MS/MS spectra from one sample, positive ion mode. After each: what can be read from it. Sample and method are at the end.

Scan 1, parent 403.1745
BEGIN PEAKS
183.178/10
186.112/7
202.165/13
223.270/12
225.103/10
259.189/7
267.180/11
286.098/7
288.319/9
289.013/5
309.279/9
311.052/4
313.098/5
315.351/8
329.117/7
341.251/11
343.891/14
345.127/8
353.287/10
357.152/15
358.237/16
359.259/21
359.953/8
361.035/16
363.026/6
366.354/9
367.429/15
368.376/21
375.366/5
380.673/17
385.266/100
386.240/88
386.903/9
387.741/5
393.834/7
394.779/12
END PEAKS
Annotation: Unknown. Eluted at 7.8 min.

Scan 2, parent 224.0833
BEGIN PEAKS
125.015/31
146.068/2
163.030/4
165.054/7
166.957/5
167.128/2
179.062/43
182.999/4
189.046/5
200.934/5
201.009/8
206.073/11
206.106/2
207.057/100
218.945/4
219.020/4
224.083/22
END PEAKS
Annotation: [M+H]+ of C12H14ClNO: Norketamine, NC1(c2ccccc2Cl)CCCCC1=O, or an isomer much like it. Likely class: Benzene and substituted derivatives. Eluted at 9.4 min.
Ranked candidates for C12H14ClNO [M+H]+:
Norketamine, NC1(c2ccccc2Cl)CCCCC1=O 0.49
other 0.51
Peak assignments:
224.083 precursor
207.057 C12H12ClO+ loss of NH3
206.073 C12H13ClN+ loss of H2O
189.046 C12H10Cl+ loss of H2O + NH3
179.062 C11H12Cl+ loss of CH3NO
125.015 C7H6Cl+ loss of C5H9NO

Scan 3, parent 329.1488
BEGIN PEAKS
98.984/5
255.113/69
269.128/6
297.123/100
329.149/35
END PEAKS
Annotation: Ion C18H21N2O4+, likely [M+H]+ of C18H20N2O4; structure open. Eluted at 6.6 min.
Ranked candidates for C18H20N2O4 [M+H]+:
C=CC1=C(C)C(=O)NC1=Cc1[nH]c(C=O)c(CCC(=O)OC)c1C 0.04
CCC1=C2CCc3c([nH]c(C=O)c3CCC(=O)OC)C=C2NC1=O 0.04
C=CC1=C(C)C(=Cc2[nH]c(C=O)c(CCC(=O)OC)c2C)NC1=O 0.04
other 0.88
Peak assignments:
329.149 precursor
297.123 C17H17N2O3+ loss of CH4O
269.128 C16H17N2O2+ loss of C2H4O2
255.113 C15H15N2O2+ loss of C3H6O2

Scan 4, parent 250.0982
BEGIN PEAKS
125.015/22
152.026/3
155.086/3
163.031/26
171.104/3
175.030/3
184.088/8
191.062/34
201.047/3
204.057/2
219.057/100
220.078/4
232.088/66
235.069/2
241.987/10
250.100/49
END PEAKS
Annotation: Ion C14H17ClNO+, likely [M+H]+ of C14H16ClNO; structure open. Likely class: Benzene and substituted derivatives. Eluted at 8.7 min.
Peak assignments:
250.100 precursor
232.088 C14H15ClN+ loss of H2O
219.057 C13H12ClO+ loss of CH5N
191.062 C12H12Cl+ loss of C2H5NO
184.088 C10H15ClN+ loss of C4H2O
163.031 C10H8Cl+ loss of C4H9NO
125.015 C7H6Cl+ loss of C7H11NO

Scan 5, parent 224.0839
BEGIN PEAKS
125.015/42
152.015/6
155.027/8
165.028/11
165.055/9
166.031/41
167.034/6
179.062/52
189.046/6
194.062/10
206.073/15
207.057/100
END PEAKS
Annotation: [M+H]+ of C12H14ClNO: Norketamine, NC1(c2ccccc2Cl)CCCCC1=O, or an isomer much like it. Likely class: Benzene and substituted derivatives. Eluted at 6.8 min.
Ranked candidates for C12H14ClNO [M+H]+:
Norketamine, NC1(c2ccccc2Cl)CCCCC1=O 0.48
other 0.52
Peak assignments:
207.057 C12H12ClO+ loss of NH3
206.073 C12H13ClN+ loss of H2O
189.046 C12H10Cl+ loss of H2O + NH3
179.062 C11H12Cl+ loss of CH3NO
125.015 C7H6Cl+ loss of C5H9NO

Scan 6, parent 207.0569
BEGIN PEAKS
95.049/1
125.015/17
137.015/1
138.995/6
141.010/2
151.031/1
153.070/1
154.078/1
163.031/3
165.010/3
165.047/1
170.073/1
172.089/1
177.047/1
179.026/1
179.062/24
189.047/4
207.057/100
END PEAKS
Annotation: Ion formula C12H12ClO+; adduct and structure open. Eluted at 5.6 min.
Ranked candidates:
2-(2-chlorophenyl)-2-hydroxycyclohexan-1-one, O=C1CCCCC1(O)c1ccccc1Cl as [M+H-H2O]+ 0.22
2-(4-chlorophenyl)cyclohex-2-en-1-one, O=C1CCCC=C1c1ccc(Cl)cc1 as [M+H]+ 0.04
2-[(2-chlorophenyl)methylidene]cyclopentan-1-one, O=C1CCCC1=Cc1ccccc1Cl as [M+H]+ 0.04
other 0.70
Peak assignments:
207.057 precursor
189.047 C12H10Cl+ loss of H2O
179.062 C11H12Cl+ loss of CO
165.047 C10H10Cl+ loss of C2H2O
165.010 C9H6ClO+ loss of C3H6
163.031 C10H8Cl+ loss of C2H4O
141.010 C7H6ClO+ loss of C5H6
138.995 C7H4ClO+ loss of C5H8
125.015 C7H6Cl+ loss of C5H6O
95.049 C6H7O+ loss of C6H5Cl

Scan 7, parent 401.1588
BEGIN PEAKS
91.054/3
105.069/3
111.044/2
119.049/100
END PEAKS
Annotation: Ion C22H25O7+, likely [M+H]+ of C22H24O7; structure open. Likely class: Benzene and substituted derivatives. Eluted at 4.9 min.
Peak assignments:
119.049 C8H7O+

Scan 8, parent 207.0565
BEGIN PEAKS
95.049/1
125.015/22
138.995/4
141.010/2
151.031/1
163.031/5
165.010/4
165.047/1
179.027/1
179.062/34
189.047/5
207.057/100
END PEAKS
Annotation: Ion formula C12H12ClO+; adduct and structure open. Eluted at 6.8 min.
Ranked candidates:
2-(2-chlorophenyl)-2-hydroxycyclohexan-1-one, O=C1CCCCC1(O)c1ccccc1Cl as [M+H-H2O]+ 0.22
2-(4-chlorophenyl)cyclohex-2-en-1-one, O=C1CCCC=C1c1ccc(Cl)cc1 as [M+H]+ 0.04
2-[(2-chlorophenyl)methylidene]cyclopentan-1-one, O=C1CCCC1=Cc1ccccc1Cl as [M+H]+ 0.04
other 0.70
Peak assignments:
207.057 precursor
189.047 C12H10Cl+ loss of H2O
179.062 C11H12Cl+ loss of CO
165.010 C9H6ClO+ loss of C3H6
163.031 C10H8Cl+ loss of C2H4O
141.010 C7H6ClO+ loss of C5H6
138.995 C7H4ClO+ loss of C5H8
125.015 C7H6Cl+ loss of C5H6O

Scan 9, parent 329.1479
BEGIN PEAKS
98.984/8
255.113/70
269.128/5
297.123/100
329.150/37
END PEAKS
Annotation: Ion C18H21N2O4+, likely [M+H]+ of C18H20N2O4; structure open. Eluted at 5.5 min.
Ranked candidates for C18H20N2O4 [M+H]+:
C=CC1=C(C)C(=O)NC1=Cc1[nH]c(C=O)c(CCC(=O)OC)c1C 0.04
CCC1=C2CCc3c([nH]c(C=O)c3CCC(=O)OC)C=C2NC1=O 0.04
C=CC1=C(C)C(=Cc2[nH]c(C=O)c(CCC(=O)OC)c2C)NC1=O 0.04
other 0.88
Peak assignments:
329.150 precursor
297.123 C17H17N2O3+ loss of CH4O
269.128 C16H17N2O2+ loss of C2H4O2
255.113 C15H15N2O2+ loss of C3H6O2

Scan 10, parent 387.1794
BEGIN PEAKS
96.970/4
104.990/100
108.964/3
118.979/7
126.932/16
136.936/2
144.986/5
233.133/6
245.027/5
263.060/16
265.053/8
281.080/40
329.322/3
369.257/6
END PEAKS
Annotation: No annotation. Eluted at 6.1 min.

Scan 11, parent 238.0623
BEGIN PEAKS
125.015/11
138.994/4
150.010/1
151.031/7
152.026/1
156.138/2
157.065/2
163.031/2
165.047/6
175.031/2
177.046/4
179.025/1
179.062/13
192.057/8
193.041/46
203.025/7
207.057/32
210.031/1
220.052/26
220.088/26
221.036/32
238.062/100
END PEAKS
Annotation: Ion formula C12H13ClNO2+; adduct and structure open. Eluted at 5.2 min.
Peak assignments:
238.062 precursor
221.036 C12H10ClO2+ loss of NH3
220.052 C12H11ClNO+ loss of H2O
203.025 C12H8ClO+ loss of H2O + NH3
193.041 C11H10ClO+ loss of CH3NO
192.057 C11H11ClN+ loss of CH2O2
179.062 C11H12Cl+ loss of CHNO2
177.046 C11H10Cl+ loss of CH3NO2
165.047 C10H10Cl+ loss of C2H3NO2
163.031 C10H8Cl+ loss of C2H5NO2
157.065 C11H9O+ loss of CH4ClNO
151.031 C9H8Cl+ loss of C3H5NO2
138.994 C7H4ClO+ loss of C5H9NO
125.015 C7H6Cl+ loss of C5H7NO2

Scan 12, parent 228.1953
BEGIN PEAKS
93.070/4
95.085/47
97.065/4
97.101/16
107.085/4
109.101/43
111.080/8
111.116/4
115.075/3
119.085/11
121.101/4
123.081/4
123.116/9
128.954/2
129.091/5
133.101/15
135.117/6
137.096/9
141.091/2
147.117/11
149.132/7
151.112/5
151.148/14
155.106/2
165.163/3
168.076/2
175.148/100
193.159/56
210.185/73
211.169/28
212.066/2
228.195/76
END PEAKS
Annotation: Ion formula C13H26NO2+; adduct and structure open. Eluted at 6.9 min.
Peak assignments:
228.195 precursor
211.169 C13H23O2+ loss of NH3
210.185 C13H24NO+ loss of H2O
193.159 C13H21O+ loss of H2O + NH3
175.148 C13H19+ loss of 2 H2O + NH3
151.148 C11H19+ loss of C2H7NO2
151.112 C10H15O+ loss of C3H11NO
149.132 C11H17+ loss of C2H9NO2
147.117 C11H15+ loss of C2H11NO2
135.117 C10H15+ loss of C3H11NO2
133.101 C10H13+ loss of C3H13NO2
129.091 C7H13O2+ loss of C6H13N
123.116 C9H15+ loss of C4H11NO2
123.081 C8H11O+ loss of C5H15NO
119.085 C9H11+ loss of C4H15NO2
111.080 C7H11O+ loss of C6H15NO
109.101 C8H13+ loss of C5H13NO2
97.101 C7H13+ loss of C6H13NO2
97.065 C6H9O+ loss of C7H17NO
95.085 C7H11+ loss of C6H15NO2

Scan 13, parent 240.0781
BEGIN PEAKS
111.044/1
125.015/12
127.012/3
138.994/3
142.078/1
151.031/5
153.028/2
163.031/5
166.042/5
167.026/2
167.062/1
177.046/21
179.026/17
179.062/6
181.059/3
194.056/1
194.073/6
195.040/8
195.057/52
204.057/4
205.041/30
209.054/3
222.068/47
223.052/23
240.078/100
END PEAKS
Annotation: Ion C12H15ClNO2+, likely [M+H]+ of C12H14ClNO2; structure open. Likely class: Benzene and substituted derivatives. Eluted at 5.2 min.
Ranked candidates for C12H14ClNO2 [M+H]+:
Hydroxynorketamine, NC1(c2ccccc2Cl)CCCC(O)C1=O 0.42
2-amino-2-(2-chlorophenyl)-5-hydroxycyclohexan-1-one, NC1(c2ccccc2Cl)CCC(O)CC1=O 0.05
other 0.53
Peak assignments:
240.078 precursor
223.052 C12H12ClO2+ loss of NH3
222.068 C12H13ClNO+ loss of H2O
205.041 C12H10ClO+ loss of H2O + NH3
204.057 C12H11ClN+ loss of 2 H2O
195.057 C11H12ClO+ loss of CH3NO
194.073 C11H13ClN+ loss of CH2O2
179.062 C11H12Cl+ loss of CH3NO2
179.026 C10H8ClO+ loss of C2H7NO
177.046 C11H10Cl+ loss of CH5NO2
166.042 C9H9ClN+ loss of C3H6O2
163.031 C10H8Cl+ loss of C2H7NO2
151.031 C9H8Cl+ loss of C3H7NO2
138.994 C7H4ClO+ loss of C5H11NO
125.015 C7H6Cl+ loss of C5H9NO2

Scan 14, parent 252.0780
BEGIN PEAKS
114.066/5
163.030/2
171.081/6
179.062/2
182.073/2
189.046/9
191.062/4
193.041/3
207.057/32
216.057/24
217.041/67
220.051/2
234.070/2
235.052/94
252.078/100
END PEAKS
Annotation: Best ion formula, uncertain: C13H15ClNO2+. Eluted at 5.3 min.
Peak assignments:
252.078 precursor
235.052 C13H12ClO2+ loss of NH3
217.041 C13H10ClO+ loss of H2O + NH3
216.057 C13H11ClN+ loss of 2 H2O
207.057 C12H12ClO+ loss of CH3NO
191.062 C12H12Cl+ loss of CH3NO2
189.046 C12H10Cl+ loss of CH5NO2
171.081 C12H11O+ loss of CH4ClNO

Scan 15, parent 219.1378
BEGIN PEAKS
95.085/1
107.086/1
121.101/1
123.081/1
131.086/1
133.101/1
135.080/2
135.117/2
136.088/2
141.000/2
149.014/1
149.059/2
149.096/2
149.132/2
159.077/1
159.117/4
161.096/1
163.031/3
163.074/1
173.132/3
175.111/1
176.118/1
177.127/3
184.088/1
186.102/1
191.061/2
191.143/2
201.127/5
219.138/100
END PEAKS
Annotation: Ion formula C14H19O2+; adduct and structure open. Eluted at 9.6 min.
Peak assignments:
219.138 precursor
201.127 C14H17O+ loss of H2O
191.143 C13H19O+ loss of CO
177.127 C12H17O+ loss of C2H2O
176.118 C12H16O+•
175.111 C12H15O+ loss of C2H4O
173.132 C13H17+ loss of CH2O2
163.074 C10H11O2+ loss of C4H8
161.096 C11H13O+ loss of C3H6O
159.117 C12H15+ loss of C2H4O2
149.132 C11H17+ loss of C3H2O2
149.096 C10H13O+ loss of C4H6O
149.059 C9H9O2+ loss of C5H10
136.088 C9H12O+•
135.117 C10H15+ loss of C4H4O2
135.080 C9H11O+ loss of C5H8O
133.101 C10H13+ loss of C4H6O2
131.086 C10H11+ loss of C4H8O2
121.101 C9H13+ loss of C5H6O2
107.086 C8H11+ loss of C6H8O2
95.085 C7H11+ loss of C7H8O2

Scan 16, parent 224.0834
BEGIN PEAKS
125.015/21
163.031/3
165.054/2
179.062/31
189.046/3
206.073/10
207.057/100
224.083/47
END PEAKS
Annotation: Ion formula C12H15ClNO+; adduct and structure open. Likely class: Benzene and substituted derivatives. Eluted at 7.9 min.
Peak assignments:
224.083 precursor
207.057 C12H12ClO+ loss of NH3
206.073 C12H13ClN+ loss of H2O
179.062 C11H12Cl+ loss of CH3NO
125.015 C7H6Cl+ loss of C5H9NO

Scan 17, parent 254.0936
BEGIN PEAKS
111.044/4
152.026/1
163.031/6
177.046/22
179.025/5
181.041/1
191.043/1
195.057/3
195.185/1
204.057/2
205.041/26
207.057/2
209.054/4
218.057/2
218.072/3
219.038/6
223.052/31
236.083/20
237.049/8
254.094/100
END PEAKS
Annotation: Ion C13H17ClNO2+, likely [M+H]+ of C13H16ClNO2; structure open. Likely class: Benzene and substituted derivatives. Eluted at 5.1 min.
Ranked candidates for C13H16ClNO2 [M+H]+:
Cyclohexanone, 2-(2-chlorophenyl)-6-hydroxy-2-(methylamino), CNC1(c2ccccc2Cl)CCCC(O)C1=O 0.24
4-Hydroxyketamine, CNC1(c2ccccc2Cl)CC(O)CCC1=O 0.17
CNC1(c2ccccc2Cl)CCC(O)CC1=O 0.13
other 0.46
Peak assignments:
254.094 precursor
236.083 C13H15ClNO+ loss of H2O
223.052 C12H12ClO2+ loss of CH5N
218.072 C13H13ClN+ loss of 2 H2O
207.057 C12H12ClO+ loss of CH5NO
205.041 C12H10ClO+ loss of CH7NO
204.057 C12H11ClN+ loss of CH6O2
195.057 C11H12ClO+ loss of C2H5NO
181.041 C10H10ClO+ loss of C3H7NO
179.025 C10H8ClO+ loss of C3H9NO
177.046 C11H10Cl+ loss of C2H7NO2
163.031 C10H8Cl+ loss of C3H9NO2
111.044 C6H7O2+ loss of C7H10ClN

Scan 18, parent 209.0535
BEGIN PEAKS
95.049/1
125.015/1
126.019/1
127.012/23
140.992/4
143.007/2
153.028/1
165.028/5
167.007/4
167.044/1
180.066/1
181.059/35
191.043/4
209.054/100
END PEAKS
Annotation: The ion is best explained as C9H12ClF2O+. Eluted at 6.6 min.
Peak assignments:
209.054 precursor
191.043 C9H10ClF2+ loss of H2O
181.059 C8H12ClF2+ loss of CO
167.007 C6H6ClF2O+ loss of C3H6
165.028 C7H8ClF2+ loss of C2H4O
153.028 C6H8ClF2+ loss of C3H4O
143.007 C4H6ClF2O+ loss of C5H6
140.992 C4H4ClF2O+ loss of C5H8
127.012 C4H6ClF2+ loss of C5H6O

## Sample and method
Organism: Papio anubis
MS platform: LTQ Orbitrap Velos (Thermo Scientific)
Study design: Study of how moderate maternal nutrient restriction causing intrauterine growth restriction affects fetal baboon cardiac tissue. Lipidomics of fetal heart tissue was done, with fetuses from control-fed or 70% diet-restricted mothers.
Sample metadata: material: fetal cardiac tissue
Dataset: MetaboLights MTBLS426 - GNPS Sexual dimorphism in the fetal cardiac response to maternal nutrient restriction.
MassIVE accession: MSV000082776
